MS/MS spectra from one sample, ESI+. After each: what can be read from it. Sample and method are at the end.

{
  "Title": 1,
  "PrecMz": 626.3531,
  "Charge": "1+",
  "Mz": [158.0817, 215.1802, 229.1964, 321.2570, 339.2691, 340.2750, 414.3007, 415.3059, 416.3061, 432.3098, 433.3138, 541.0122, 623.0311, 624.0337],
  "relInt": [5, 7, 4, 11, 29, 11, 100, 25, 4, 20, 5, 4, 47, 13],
  "ion": ["C7H12NO3+", "C16H23+", "", "C24H33+", "C24H35O+", "", "C26H40NO3+", "", "", "C26H42NO4+", "", "", "", ""]
}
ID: Likely formula C32H51NO11 ([M+H]+, ion C32H52NO11+). Likely class: Steroids and steroid derivatives. tR 5.3 min.
Possible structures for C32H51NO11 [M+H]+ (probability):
Glycochenodeoxycholic acid 3-glucuronide, CC(CCC(=O)NCC(=O)O)C1CCC2C3C(O)CC4CC(OC5OC(C(=O)O)C(O)C(O)C5O)CCC4(C)C3CCC12C (0.23)
CC(CCC(=O)NCC(=O)O)C1CCC2C3CCC4CC(OC5OC(C(=O)O)C(O)C(O)C5O)CCC4(C)C3CC(O)C12C (in silico) (0.08)
other (0.69)

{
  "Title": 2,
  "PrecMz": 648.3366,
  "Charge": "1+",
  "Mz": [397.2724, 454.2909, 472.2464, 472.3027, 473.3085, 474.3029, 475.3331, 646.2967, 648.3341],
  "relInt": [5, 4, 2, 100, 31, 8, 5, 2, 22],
  "ion": ["", "C26H41NNaO4+", "", "C26H43NNaO5+", "", "C22H45NNaO8+", "", "", "precursor"]
}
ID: Likely formula C32H51NO11 ([M+Na]+, ion C32H51NNaO11+). Likely class: Steroids and steroid derivatives. tR 5.4 min.
Possible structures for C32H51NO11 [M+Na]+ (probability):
Glycochenodeoxycholic acid 3-glucuronide, CC(CCC(=O)NCC(=O)O)C1CCC2C3C(O)CC4CC(OC5OC(C(=O)O)C(O)C(O)C5O)CCC4(C)C3CCC12C (0.14)
CC(CCC(=O)NCC(=O)O)C1CCC2C3CCC4CC(OC5OC(C(=O)O)C(O)C(O)C5O)CCC4(C)C3CC(O)C12C (in silico) (0.10)
other (0.76)

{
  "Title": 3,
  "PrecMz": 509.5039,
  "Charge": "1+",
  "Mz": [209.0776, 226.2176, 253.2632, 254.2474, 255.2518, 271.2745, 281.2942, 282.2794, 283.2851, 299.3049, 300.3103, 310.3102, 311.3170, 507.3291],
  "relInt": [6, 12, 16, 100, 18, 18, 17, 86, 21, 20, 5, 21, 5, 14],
  "ion": ["", "C14H28NO+", "C16H33N2+", "C16H32NO+", "", "C16H35N2O+", "C18H37N2+", "C18H36NO+", "", "C18H39N2O+", "", "C20H40NO+", "", ""]
}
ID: Likely formula C32H64N2O2 ([M+H]+, ion C32H65N2O2+). Likely class: Fatty Acyls. tR 11.2 min.
Possible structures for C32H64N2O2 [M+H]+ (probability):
N-[2-(tetradecanoylamino)ethyl]hexadecanamide, CCCCCCCCCCCCCCCC(=O)NCCNC(=O)CCCCCCCCCCCCC (0.50)
other (0.50)

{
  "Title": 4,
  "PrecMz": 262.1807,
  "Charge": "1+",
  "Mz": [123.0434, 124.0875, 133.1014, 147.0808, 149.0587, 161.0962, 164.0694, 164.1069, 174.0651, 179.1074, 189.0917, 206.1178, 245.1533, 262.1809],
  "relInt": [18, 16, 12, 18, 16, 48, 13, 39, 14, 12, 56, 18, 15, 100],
  "ion": ["C7H7O2+", "", "C10H13+", "C10H11O+", "C9H9O2+", "C11H13O+", "", "C10H14NO+", "", "C11H15O2+", "C12H13O2+", "C12H16NO2+", "C16H21O2+", "precursor"]
}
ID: Ion formula C16H24NO2+; adduct and structure open. tR 13.2 min.

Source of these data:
Organism or sample type: Homo sapiens
Acquired on: maXis
Preparation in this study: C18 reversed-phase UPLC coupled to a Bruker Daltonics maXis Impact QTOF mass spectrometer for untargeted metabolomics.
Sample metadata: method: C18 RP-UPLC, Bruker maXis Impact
Dataset: ONR Fecal match - ONR Plasma match
